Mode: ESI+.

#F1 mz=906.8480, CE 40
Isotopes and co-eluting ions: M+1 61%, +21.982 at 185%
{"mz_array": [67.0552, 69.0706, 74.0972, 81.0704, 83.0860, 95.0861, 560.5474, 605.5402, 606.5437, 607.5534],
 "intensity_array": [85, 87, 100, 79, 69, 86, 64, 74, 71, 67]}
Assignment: The ion is C57H112NO6+. Likely class: Glycerolipids. RT 990 s.
Peaks:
  67.0552 C5H7+
  69.0706 C5H9+
  81.0704 C6H9+
  83.0860 C6H11+
  95.0861 C7H11+
  605.5402 C38H71NO4+•

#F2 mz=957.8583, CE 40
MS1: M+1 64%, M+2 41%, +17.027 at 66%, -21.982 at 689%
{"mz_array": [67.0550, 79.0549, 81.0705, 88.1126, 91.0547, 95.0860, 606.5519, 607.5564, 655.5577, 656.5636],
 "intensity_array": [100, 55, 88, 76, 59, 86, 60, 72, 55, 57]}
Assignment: The ion is C60H113N2O6+. Another ion of the same compound would help confirm this. RT 991 s.
Peaks:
  67.0550 C5H7+
  79.0549 C6H7+
  81.0705 C6H9+
  88.1126 C5H14N+
  91.0547 C7H7+
  95.0860 C7H11+
  655.5577 C42H73NO4+•
  656.5636 C42H74NO4+

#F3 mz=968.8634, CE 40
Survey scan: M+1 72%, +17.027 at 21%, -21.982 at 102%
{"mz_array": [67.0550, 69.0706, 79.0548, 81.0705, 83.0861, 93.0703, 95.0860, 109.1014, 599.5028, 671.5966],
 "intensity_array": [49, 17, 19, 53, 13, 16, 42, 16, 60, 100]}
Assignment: Ion C62H114NO6+, likely [M+NH4]+ of C62H110O6; structure open. Likely class: Glycerolipids. RT 992 s.
Peaks:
  67.0550 C5H7+
  69.0706 C5H9+
  79.0548 C6H7+
  81.0705 C6H9+
  83.0861 C6H11+
  93.0703 C7H9+
  95.0860 C7H11+
  109.1014 C8H13+
  599.5028 C39H67O4+
  671.5966 C44H79O4+

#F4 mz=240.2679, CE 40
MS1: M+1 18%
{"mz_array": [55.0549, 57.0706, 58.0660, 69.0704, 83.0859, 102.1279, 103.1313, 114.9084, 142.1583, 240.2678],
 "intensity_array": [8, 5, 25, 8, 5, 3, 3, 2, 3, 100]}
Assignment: The ion is C16H34N+. RT 1003 s.
Peaks:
  55.0549 C4H7+
  57.0706 C4H9+
  58.0660 C3H8N+
  69.0704 C5H9+
  83.0859 C6H11+
  102.1279 C6H16N+
  240.2678 precursor

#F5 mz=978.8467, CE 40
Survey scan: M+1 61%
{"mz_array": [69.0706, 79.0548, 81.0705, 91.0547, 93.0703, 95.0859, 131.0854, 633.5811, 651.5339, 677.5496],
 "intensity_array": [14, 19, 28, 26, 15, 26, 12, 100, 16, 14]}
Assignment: Level 3: TG 60:7 | C63H108O6 | [M+NH4]+. Sum composition; the individual chains are not resolved. RT 986 s.
Peaks:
  69.0706 C5H9+
  79.0548 C6H7+
  81.0705 C6H9+
  91.0547 C7H7+
  93.0703 C7H9+
  95.0859 C7H11+
  131.0854 C10H11+
  633.5811 C41H77O4+
  651.5339 C43H71O4+
  677.5496 C45H73O4+

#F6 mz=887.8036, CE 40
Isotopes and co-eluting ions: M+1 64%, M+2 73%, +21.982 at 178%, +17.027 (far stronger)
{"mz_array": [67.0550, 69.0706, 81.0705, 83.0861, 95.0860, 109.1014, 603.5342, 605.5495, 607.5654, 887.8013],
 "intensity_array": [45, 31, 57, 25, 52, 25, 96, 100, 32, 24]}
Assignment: Ion C57H107O6+, likely [M+H]+ of C57H106O6; structure open. Likely class: Glycerolipids. RT 999 s.
Peaks:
  67.0550 C5H7+
  69.0706 C5H9+
  81.0705 C6H9+
  83.0861 C6H11+
  95.0860 C7H11+
  109.1014 C8H13+
  603.5342 C39H71O4+
  605.5495 C39H73O4+
  607.5654 C39H75O4+
  887.8013 precursor

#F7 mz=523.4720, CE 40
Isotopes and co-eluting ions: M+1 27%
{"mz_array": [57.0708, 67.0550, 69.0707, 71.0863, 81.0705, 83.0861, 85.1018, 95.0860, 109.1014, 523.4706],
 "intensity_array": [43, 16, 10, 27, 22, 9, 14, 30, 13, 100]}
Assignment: Ion C33H63O4+, likely [M+H-H2O]+ of C33H64O5; structure open. Likely class: Glycerolipids. RT 983 s.
Peaks:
  57.0708 C4H9+
  67.0550 C5H7+
  69.0707 C5H9+
  71.0863 C5H11+
  81.0705 C6H9+
  83.0861 C6H11+
  85.1018 C6H13+
  95.0860 C7H11+
  109.1014 C8H13+
  523.4706 precursor

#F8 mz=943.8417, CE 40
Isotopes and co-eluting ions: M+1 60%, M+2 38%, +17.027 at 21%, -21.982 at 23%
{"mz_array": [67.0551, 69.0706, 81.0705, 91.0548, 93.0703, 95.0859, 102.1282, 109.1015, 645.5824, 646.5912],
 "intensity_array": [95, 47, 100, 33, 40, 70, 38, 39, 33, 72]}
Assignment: The ion is C59H111N2O6+. Another ion of the same compound would help confirm this. RT 986 s.
Peaks:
  67.0551 C5H7+
  69.0706 C5H9+
  81.0705 C6H9+
  91.0548 C7H7+
  93.0703 C7H9+
  95.0859 C7H11+
  102.1282 C6H16N+
  109.1015 C8H13+

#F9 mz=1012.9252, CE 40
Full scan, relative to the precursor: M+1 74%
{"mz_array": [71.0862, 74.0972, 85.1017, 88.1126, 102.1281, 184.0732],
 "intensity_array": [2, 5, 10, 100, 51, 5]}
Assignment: The ion is C65H122NO6+. Likely class: Glycerolipids. RT 993 s.
Peaks:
  85.1017 C6H13+

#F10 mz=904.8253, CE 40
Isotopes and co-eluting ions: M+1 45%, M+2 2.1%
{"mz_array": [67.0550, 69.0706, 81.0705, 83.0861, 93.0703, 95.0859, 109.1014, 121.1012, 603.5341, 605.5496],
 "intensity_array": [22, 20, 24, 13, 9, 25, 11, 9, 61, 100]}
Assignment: Ion C57H110NO6+, likely [M+NH4]+ of C57H106O6; structure open. Likely class: Glycerolipids. RT 998 s.
Peaks:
  67.0550 C5H7+
  69.0706 C5H9+
  81.0705 C6H9+
  83.0861 C6H11+
  93.0703 C7H9+
  95.0859 C7H11+
  109.1014 C8H13+
  121.1012 C9H13+
  603.5341 C39H71O4+
  605.5496 C39H73O4+

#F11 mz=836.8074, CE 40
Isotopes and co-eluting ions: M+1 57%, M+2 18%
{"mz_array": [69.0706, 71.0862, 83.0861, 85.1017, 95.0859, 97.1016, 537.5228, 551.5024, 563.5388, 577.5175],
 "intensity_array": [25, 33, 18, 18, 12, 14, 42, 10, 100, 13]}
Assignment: Ion C53H106NO5+, likely [M+NH4]+ of C53H102O5; structure open. Likely class: Glycerolipids. RT 1005 s.
Peaks:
  69.0706 C5H9+
  71.0862 C5H11+
  83.0861 C6H11+
  85.1017 C6H13+
  95.0859 C7H11+
  97.1016 C7H13+
  537.5228 C35H69O3+
  551.5024 C35H67O4+
  563.5388 C37H71O3+

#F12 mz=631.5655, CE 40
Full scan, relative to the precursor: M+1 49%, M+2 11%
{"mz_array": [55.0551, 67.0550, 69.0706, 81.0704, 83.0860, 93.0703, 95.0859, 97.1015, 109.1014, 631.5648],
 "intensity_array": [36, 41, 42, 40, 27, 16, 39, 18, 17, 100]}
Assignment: Best ion formula, uncertain: C41H75O4+. RT 996 s.
Peaks:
  55.0551 C4H7+
  67.0550 C5H7+
  69.0706 C5H9+
  81.0704 C6H9+
  83.0860 C6H11+
  93.0703 C7H9+
  95.0859 C7H11+
  97.1015 C7H13+
  109.1014 C8H13+
  631.5648 precursor

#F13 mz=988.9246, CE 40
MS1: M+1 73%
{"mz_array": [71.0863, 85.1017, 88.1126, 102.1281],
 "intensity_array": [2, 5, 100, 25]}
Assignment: The ion is C63H122NO6+. RT 1004 s.
Peaks:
  85.1017 C6H13+

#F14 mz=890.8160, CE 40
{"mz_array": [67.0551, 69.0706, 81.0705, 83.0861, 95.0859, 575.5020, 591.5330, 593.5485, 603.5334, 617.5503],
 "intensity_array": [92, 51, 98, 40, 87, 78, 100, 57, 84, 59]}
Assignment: The ion is C56H108NO6+. Likely class: Glycerolipids. RT 983 s.
Peaks:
  67.0551 C5H7+
  69.0706 C5H9+
  81.0705 C6H9+
  83.0861 C6H11+
  95.0859 C7H11+
  575.5020 C37H67O4+
  591.5330 C38H71O4+
  603.5334 C39H71O4+
  617.5503 C40H73O4+

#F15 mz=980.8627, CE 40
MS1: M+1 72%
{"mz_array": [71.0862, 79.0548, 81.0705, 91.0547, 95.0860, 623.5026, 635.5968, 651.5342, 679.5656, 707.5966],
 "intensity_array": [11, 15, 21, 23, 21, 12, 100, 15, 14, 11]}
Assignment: Lipid: TG 60:6 (C63H110O6, [M+NH4]+). Sum composition; the individual chains are not resolved. RT 1004 s.
Peaks:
  71.0862 C5H11+
  79.0548 C6H7+
  81.0705 C6H9+
  91.0547 C7H7+
  95.0860 C7H11+
  623.5026 C41H67O4+
  635.5968 C41H79O4+
  651.5342 C43H71O4+
  679.5656 C45H75O4+
  707.5966 C47H79O4+

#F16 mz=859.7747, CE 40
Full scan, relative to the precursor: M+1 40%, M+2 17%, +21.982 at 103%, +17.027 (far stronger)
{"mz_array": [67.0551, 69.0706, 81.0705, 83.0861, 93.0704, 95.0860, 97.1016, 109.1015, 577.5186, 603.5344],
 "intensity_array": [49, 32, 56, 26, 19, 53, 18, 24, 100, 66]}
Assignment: Ion C55H103O6+, likely [M+H]+ of C55H102O6; structure open. Likely class: Glycerolipids. RT 982 s.
Peaks:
  67.0551 C5H7+
  69.0706 C5H9+
  81.0705 C6H9+
  83.0861 C6H11+
  93.0704 C7H9+
  95.0860 C7H11+
  97.1016 C7H13+
  109.1015 C8H13+
  577.5186 C37H69O4+
  603.5344 C39H71O4+

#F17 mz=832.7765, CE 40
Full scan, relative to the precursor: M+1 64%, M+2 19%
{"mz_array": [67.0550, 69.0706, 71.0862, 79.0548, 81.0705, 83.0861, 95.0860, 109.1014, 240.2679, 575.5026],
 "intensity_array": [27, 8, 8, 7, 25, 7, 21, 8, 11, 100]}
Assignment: Best ion formula, uncertain: C53H102NO5+. RT 987 s.
Peaks:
  67.0550 C5H7+
  69.0706 C5H9+
  71.0862 C5H11+
  79.0548 C6H7+
  81.0705 C6H9+
  83.0861 C6H11+
  95.0860 C7H11+
  109.1014 C8H13+
  240.2679 C16H34N+
  575.5026 C37H67O4+

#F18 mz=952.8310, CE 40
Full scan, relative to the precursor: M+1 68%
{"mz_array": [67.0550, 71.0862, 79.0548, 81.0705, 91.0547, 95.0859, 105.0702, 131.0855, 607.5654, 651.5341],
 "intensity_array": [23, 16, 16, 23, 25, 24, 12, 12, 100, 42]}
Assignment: [M+NH4]+ of TG 58:6, C61H106O6 (rule-based lipid annotation). Sum composition; the individual chains are not resolved. RT 988 s.
Peaks:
  67.0550 C5H7+
  71.0862 C5H11+
  79.0548 C6H7+
  81.0705 C6H9+
  91.0547 C7H7+
  95.0859 C7H11+
  105.0702 C8H9+
  131.0855 C10H11+
  607.5654 C39H75O4+
  651.5341 C43H71O4+

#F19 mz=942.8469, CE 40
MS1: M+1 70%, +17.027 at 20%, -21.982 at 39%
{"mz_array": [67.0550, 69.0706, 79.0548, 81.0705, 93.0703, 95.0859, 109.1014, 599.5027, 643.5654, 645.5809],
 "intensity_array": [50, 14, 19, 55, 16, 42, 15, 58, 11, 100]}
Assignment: [M+NH4]+ of TG 57:4, C60H108O6 (rule-based lipid annotation). RT 994 s.
Peaks:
  67.0550 C5H7+
  69.0706 C5H9+
  79.0548 C6H7+
  81.0705 C6H9+
  93.0703 C7H9+
  95.0859 C7H11+
  109.1014 C8H13+
  599.5027 C39H67O4+
  643.5654 C42H75O4+
  645.5809 C42H77O4+

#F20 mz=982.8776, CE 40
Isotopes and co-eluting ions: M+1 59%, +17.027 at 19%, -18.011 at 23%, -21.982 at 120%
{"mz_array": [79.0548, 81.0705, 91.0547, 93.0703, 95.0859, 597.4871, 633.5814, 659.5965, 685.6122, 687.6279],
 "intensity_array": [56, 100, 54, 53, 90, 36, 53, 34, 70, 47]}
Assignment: The ion is C63H116NO6+. Likely class: Glycerolipids. RT 1004 s.
Peaks:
  79.0548 C6H7+
  81.0705 C6H9+
  91.0547 C7H7+
  93.0703 C7H9+
  95.0859 C7H11+
  597.4871 C39H65O4+
  633.5814 C41H77O4+
  659.5965 C43H79O4+
  685.6122 C45H81O4+
  687.6279 C45H83O4+

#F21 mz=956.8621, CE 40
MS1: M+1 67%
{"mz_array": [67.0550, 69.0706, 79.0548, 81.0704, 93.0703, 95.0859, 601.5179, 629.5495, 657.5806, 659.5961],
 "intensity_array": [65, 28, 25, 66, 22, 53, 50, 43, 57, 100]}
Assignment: Lipid: TG 58:4 (C61H110O6, [M+NH4]+). RT 1000 s.
Peaks:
  67.0550 C5H7+
  69.0706 C5H9+
  79.0548 C6H7+
  81.0704 C6H9+
  93.0703 C7H9+
  95.0859 C7H11+
  601.5179 C39H69O4+
  629.5495 C41H73O4+
  657.5806 C43H77O4+
  659.5961 C43H79O4+

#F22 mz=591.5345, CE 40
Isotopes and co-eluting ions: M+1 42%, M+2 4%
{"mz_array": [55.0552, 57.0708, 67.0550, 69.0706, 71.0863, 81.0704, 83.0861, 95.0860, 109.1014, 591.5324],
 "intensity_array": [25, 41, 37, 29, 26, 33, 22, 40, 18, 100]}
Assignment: Ion C38H71O4+, likely [M+H-H2O]+ of C38H72O5; structure open. Likely class: Glycerolipids. RT 992 s.
Peaks:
  55.0552 C4H7+
  57.0708 C4H9+
  67.0550 C5H7+
  69.0706 C5H9+
  71.0863 C5H11+
  81.0704 C6H9+
  83.0861 C6H11+
  95.0860 C7H11+
  109.1014 C8H13+
  591.5324 precursor

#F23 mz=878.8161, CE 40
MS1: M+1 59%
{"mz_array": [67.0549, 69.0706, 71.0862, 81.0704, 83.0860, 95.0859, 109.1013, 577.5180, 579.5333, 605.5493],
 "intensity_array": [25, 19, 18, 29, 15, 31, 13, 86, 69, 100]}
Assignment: Lipid: TG 52:1 (C55H104O6, [M+NH4]+). RT 996 s.
Peaks:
  67.0549 C5H7+
  69.0706 C5H9+
  71.0862 C5H11+
  81.0704 C6H9+
  83.0860 C6H11+
  95.0859 C7H11+
  109.1013 C8H13+
  577.5180 C37H69O4+
  579.5333 C37H71O4+
  605.5493 C39H73O4+

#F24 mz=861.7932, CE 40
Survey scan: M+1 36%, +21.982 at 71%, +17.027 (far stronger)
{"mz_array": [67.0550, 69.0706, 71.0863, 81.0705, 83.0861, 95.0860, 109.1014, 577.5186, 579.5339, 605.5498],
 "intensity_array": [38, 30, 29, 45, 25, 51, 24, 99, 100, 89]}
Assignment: Ion C55H105O6+, likely [M+H]+ of C55H104O6; structure open. Likely class: Glycerolipids. RT 998 s.
Peaks:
  67.0550 C5H7+
  69.0706 C5H9+
  71.0863 C5H11+
  81.0705 C6H9+
  83.0861 C6H11+
  95.0860 C7H11+
  109.1014 C8H13+
  577.5186 C37H69O4+
  579.5339 C37H71O4+
  605.5498 C39H73O4+

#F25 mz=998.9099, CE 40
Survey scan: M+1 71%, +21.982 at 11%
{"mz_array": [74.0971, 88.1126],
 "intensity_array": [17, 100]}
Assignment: The ion is C64H120NO6+. Likely class: Glycerolipids. RT 991 s.

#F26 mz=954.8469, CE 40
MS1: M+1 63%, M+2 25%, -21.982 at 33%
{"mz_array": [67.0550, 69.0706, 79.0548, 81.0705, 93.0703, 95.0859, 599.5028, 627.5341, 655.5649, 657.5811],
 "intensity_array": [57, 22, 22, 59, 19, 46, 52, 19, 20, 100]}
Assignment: The ion is C59H113NNaO6+. Another ion of the same compound would help confirm this. RT 984 s.
Peaks:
  67.0550 C5H7+
  69.0706 C5H9+
  79.0548 C6H7+
  81.0705 C6H9+
  93.0703 C7H9+
  95.0859 C7H11+
  599.5028 C37H68NaO4+
  627.5341 C39H72NaO4+
  655.5649 C41H76NaO4+

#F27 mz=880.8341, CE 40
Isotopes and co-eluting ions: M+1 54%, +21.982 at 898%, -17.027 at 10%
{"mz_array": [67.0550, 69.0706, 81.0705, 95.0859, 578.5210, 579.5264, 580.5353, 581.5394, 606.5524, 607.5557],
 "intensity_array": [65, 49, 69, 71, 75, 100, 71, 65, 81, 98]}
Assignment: The ion is C55H110NO6+. Likely class: Glycerolipids. RT 992 s.
Peaks:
  67.0550 C5H7+
  69.0706 C5H9+
  81.0705 C6H9+
  95.0859 C7H11+
  580.5353 C36H70NO4+

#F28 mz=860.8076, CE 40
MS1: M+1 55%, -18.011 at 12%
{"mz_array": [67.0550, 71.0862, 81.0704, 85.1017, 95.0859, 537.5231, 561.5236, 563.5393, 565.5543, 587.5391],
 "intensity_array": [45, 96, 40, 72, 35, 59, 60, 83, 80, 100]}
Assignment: Ion C55H106NO5+, likely [M+NH4]+ of C55H102O5; structure open. Likely class: Glycerolipids. RT 994 s.
Peaks:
  67.0550 C5H7+
  71.0862 C5H11+
  81.0704 C6H9+
  85.1017 C6H13+
  95.0859 C7H11+
  537.5231 C35H69O3+
  561.5236 C37H69O3+
  563.5393 C37H71O3+
  565.5543 C37H73O3+
  587.5391 C39H71O3+

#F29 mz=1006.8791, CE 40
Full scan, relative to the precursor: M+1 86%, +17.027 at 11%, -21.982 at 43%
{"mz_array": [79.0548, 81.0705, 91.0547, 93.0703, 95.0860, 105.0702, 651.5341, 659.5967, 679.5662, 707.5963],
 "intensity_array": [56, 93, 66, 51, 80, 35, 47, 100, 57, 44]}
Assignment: The ion is C65H116NO6+. Likely class: Glycerolipids. RT 992 s.
Peaks:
  79.0548 C6H7+
  81.0705 C6H9+
  91.0547 C7H7+
  93.0703 C7H9+
  95.0860 C7H11+
  105.0702 C8H9+
  651.5341 C43H71O4+
  659.5967 C43H79O4+
  679.5662 C45H75O4+
  707.5963 C47H79O4+

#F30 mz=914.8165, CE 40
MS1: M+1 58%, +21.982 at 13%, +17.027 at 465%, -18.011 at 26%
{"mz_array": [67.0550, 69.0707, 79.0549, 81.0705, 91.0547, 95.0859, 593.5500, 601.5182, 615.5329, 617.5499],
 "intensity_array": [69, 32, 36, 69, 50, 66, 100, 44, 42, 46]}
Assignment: Lipid: TG 55:4 (C58H104O6, [M+NH4]+). RT 988 s.
Peaks:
  67.0550 C5H7+
  69.0707 C5H9+
  79.0549 C6H7+
  81.0705 C6H9+
  91.0547 C7H7+
  95.0859 C7H11+
  593.5500 C38H73O4+
  601.5182 C39H69O4+
  615.5329 C40H71O4+
  617.5499 C40H73O4+

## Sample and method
Sample origin: Mus musculus
Instrument: Thermo Q Exactive Plus Orbitrap
Study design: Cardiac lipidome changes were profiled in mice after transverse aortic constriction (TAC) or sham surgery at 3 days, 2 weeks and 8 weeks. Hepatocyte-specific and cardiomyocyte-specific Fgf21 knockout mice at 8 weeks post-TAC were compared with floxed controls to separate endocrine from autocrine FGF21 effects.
Material: heart
Treatment: sham surgery (control)
Time: 2 weeks post-surgery
Genotype: Fgf21 floxed control (wild type)
Method: positive ion mode, reversed phase C18
Data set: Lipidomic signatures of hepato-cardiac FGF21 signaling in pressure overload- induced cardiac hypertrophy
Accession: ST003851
